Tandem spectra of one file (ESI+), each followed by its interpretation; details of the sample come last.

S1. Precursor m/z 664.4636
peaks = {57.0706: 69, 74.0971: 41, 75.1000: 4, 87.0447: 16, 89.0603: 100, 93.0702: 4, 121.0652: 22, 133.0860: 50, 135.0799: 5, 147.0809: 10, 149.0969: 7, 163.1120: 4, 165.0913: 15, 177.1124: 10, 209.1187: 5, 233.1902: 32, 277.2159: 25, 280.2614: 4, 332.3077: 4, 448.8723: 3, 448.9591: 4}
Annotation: Fragments: 233.1902 C16H25O+, 133.0860 C6H13O3+, 121.0652 C8H9O+, 89.0603 C4H9O2+, 87.0447 C4H7O2+, 57.0706 C4H9+. The ion is C34H66NO11+. Retention 10.0 min.

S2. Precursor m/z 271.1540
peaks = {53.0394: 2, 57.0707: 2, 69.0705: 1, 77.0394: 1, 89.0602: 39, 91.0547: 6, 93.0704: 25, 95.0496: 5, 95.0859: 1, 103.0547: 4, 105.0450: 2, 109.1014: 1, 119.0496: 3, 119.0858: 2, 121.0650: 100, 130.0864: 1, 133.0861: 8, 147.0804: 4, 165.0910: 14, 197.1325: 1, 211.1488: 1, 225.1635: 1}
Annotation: Fragments: 121.0650 C8H9O+, 93.0704 C7H9+, 89.0602 C4H9O2+. The ion is C14H23O5+. Class: Phenol ethers. May be an in-source fragment. Retention 10.1 min.

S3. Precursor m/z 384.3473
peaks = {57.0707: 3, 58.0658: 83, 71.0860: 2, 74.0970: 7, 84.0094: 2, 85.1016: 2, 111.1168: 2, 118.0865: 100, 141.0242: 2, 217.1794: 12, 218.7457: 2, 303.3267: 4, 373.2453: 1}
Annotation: Peaks explained: 118.0865 C5H12NO2+, 74.0970 C4H12N+, 58.0658 C3H8N+. Likely formula C23H45NO3 ([M+H]+, ion C23H46NO3+). Retention 11.5 min.
Structure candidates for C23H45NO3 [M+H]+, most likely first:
  N-Stearoyl valine, CCCCCCCCCCCCCCCCCC(=O)NC(C(=O)O)C(C)C, p=17%
  none of these, p=83%

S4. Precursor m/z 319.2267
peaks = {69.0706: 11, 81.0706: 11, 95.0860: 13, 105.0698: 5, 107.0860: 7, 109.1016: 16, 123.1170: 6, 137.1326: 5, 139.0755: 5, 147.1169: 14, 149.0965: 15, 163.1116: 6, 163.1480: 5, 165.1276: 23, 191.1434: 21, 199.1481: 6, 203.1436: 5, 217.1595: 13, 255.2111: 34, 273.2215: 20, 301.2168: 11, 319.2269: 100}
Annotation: Fragment formulas: 255.2111 C19H27+, 165.1276 C11H17O+. Level 3: related to the [M+H-H2O]+ ion of 7-hydroxy-1,4a-dimethyl-9-oxo-7-propan-2-yl-2,3,4,4b,5,6,10,10a-octahydrophenanthrene-1-carboxylic acid, CC(C)C1(O)C=C2C(=O)CC3C(C)(C(=O)O)CCCC3(C)C2CC1, with +H2 (+2.0157 Da). 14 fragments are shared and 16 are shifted. Ion formula C20H31O3+. The scaffold is a hypothesis. Retention 10.0 min.

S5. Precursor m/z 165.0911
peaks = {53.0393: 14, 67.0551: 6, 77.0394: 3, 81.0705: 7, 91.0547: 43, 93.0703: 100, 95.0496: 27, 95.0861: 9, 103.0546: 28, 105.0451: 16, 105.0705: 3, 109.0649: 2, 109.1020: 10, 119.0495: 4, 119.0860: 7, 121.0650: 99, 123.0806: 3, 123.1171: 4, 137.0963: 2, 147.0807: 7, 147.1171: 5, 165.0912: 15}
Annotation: The ion is C10H13O2+. May be an in-source fragment. Retention 10.1 min.

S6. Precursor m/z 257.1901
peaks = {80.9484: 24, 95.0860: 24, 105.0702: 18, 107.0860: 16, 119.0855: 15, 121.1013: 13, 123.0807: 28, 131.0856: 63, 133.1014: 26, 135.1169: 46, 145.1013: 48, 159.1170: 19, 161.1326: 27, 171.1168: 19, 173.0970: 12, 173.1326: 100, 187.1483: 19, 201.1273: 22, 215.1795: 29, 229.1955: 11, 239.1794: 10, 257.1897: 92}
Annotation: Peaks explained: 173.1326 C13H17+, 131.0856 C10H11+. The ion is C18H25O+. Retention 10.3 min.

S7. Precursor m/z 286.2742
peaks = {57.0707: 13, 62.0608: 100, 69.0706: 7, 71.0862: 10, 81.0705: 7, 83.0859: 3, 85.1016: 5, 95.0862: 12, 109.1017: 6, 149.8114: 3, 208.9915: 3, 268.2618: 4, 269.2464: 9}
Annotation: Peaks explained: 95.0862 C7H11+, 81.0705 C6H9+, 71.0862 C5H11+, 69.0706 C5H9+, 62.0608 C2H8NO+, 57.0707 C4H9+. [M+H]+ of Pentadecanoyl Ethanolamide (C17H35NO2); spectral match. CCCCCCCCCCCCCCC(=O)NCCO Shorthand NAE 15:0. Chain isomers are possible. Belongs to Organic nitrogen compounds / Organonitrogen compounds. Retention 10.3 min.

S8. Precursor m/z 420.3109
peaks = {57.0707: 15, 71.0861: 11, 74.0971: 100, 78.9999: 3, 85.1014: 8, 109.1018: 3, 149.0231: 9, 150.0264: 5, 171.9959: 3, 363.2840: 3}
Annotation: The ion is C25H42NO4+. Retention 9.7 min.

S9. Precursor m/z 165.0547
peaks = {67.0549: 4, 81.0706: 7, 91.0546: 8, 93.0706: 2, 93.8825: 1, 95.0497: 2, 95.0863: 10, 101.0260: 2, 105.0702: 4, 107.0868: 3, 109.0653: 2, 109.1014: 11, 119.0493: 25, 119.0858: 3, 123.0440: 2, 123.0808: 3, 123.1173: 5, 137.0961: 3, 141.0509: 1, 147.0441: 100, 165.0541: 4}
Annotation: Fragment formulas: 147.0441 C9H7O2+, 119.0493 C8H7O+. The ion is C9H9O3+. May be an in-source fragment. Retention 9.7 min.

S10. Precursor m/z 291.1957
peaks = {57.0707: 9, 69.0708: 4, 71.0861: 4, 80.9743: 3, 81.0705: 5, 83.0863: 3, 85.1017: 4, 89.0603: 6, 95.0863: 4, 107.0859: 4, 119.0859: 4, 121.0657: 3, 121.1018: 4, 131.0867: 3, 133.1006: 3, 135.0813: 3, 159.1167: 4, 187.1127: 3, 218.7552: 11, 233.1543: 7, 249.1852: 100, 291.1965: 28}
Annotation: Fragments: 249.1852 C16H25O2+, 233.1543 C15H21O2+, 95.0863 C7H11+, 81.0705 C6H9+, 71.0861 C5H11+, 57.0707 C4H9+. The ion is C18H27O3+. Retention 9.8 min.

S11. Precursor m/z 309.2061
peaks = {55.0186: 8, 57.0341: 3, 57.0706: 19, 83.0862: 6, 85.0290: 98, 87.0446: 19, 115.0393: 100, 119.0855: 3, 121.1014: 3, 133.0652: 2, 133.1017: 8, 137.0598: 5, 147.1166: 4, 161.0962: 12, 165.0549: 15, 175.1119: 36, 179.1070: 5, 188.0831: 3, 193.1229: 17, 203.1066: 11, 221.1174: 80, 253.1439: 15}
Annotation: Likely formula C18H28O4 ([M+H]+, ion C18H29O4+). Retention 10.0 min.

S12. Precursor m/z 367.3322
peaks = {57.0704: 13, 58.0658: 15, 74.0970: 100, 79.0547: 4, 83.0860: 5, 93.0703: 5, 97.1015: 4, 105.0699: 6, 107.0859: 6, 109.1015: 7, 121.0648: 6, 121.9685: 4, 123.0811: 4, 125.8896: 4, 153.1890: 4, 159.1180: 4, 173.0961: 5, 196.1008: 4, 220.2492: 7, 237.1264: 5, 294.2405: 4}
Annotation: Fragment formulas: 109.1015 C8H13+, 74.0970 C4H12N+, 58.0658 C3H8N+, 57.0704 C4H9+. The ion is C22H43N2O2+. Retention 9.8 min.

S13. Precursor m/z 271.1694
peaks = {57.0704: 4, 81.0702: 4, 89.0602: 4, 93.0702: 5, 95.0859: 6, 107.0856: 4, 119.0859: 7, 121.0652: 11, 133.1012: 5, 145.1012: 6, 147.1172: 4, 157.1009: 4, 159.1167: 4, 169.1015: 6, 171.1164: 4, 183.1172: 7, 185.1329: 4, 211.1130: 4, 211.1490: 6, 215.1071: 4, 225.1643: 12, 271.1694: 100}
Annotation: Fragment formulas: 225.1643 C17H21+, 121.0652 C8H9O+. The ion is C18H23O2+. Retention 10.1 min.

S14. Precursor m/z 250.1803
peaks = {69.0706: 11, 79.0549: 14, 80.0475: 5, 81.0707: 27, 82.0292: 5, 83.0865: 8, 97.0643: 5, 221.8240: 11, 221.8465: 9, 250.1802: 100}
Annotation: Assigned ions: 81.0707 C6H9+, 79.0549 C6H7+. The ion is C15H24NO2+. Retention 9.7 min.

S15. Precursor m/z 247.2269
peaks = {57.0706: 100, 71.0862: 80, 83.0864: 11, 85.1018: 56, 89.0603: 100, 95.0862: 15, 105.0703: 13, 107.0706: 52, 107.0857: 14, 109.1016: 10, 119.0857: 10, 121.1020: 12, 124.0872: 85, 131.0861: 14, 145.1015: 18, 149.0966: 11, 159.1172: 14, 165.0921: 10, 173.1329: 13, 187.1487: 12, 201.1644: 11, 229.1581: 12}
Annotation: Fragments: 71.0862 C5H11+, 57.0706 C4H9+. Likely formula C14H30O3 ([M+H]+, ion C14H31O3+). Class: Organooxygen compounds. Retention 10.0 min.
Structure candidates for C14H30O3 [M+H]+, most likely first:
  2-(2-decoxyethoxy)ethanol, CCCCCCCCCCOCCOCCO, p=41%
  none of these, p=59%

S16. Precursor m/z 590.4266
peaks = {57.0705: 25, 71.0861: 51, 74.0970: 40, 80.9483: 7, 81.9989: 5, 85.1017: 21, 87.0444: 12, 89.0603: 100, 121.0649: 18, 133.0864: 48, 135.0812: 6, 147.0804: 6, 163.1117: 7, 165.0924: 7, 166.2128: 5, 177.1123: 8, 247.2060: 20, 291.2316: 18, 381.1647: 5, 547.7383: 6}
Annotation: Fragment formulas: 247.2060 C17H27O+, 85.1017 C6H13+, 71.0861 C5H11+, 57.0705 C4H9+. The ion is C31H60NO9+. Class: Phenol ethers. Retention 10.3 min.

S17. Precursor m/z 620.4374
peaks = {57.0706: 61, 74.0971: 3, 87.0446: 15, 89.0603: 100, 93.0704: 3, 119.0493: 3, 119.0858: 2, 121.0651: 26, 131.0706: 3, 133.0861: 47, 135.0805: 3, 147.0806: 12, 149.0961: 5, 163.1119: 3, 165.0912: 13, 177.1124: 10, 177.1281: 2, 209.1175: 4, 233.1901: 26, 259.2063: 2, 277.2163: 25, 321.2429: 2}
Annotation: Fragments: 133.0861 C6H13O3+, 89.0603 C4H9O2+, 57.0706 C4H9+. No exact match. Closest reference: Nonoxynol-9, CCCCCCCCCc1ccc(OCCOCCOCCOCCOCCOCCOCCOCCOCCO)cc1 ([M+NH4]+ 634.4525), shifted by -14.0157 (-CH2). 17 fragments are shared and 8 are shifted. Formula C32H58O10, [M+NH4]+. Probably one CH2 fewer (demethylated form or lower homolog); the site is not known. The link is tentative. Retention 10.0 min.

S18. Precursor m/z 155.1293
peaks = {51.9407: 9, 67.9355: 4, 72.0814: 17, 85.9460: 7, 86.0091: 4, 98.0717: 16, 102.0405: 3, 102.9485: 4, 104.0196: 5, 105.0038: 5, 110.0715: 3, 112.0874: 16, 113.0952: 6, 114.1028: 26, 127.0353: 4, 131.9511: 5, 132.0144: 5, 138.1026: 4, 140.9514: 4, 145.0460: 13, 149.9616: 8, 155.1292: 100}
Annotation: The ion is C7H15N4+. Retention 14.4 min.

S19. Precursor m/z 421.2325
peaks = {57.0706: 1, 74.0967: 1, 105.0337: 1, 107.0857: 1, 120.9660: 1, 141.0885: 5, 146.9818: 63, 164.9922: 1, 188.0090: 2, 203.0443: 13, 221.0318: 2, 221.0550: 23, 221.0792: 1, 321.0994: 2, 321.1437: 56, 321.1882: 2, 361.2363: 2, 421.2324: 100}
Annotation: Fragments: 321.1437 C12H27NaO6P+, 221.0550 C6H15NaO5P+, 146.9818 C2H5NaO4P+. Likely formula C18H39O7P ([M+Na]+, ion C18H39NaO7P+). Class: Organic phosphoric acids and derivatives. Retention 10.1 min.
Structure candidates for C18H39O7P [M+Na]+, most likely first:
  Tri(butoxyethyl)phosphate, CCCCOCCOP(=O)(OCCOCCCC)OCCOCCCC, p=17%
  none of these, p=83%

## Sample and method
Source given for the study: environmental samples
Acquired on: Q Exactive HF
Preparation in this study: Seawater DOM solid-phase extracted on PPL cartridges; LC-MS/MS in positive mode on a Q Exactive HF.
Method: LC-MS/MS positive mode, Q Exactive HF
Setting: incubation experiment E1
Extract: PPL solid-phase extraction
Material: seawater dissolved organic matter
Study: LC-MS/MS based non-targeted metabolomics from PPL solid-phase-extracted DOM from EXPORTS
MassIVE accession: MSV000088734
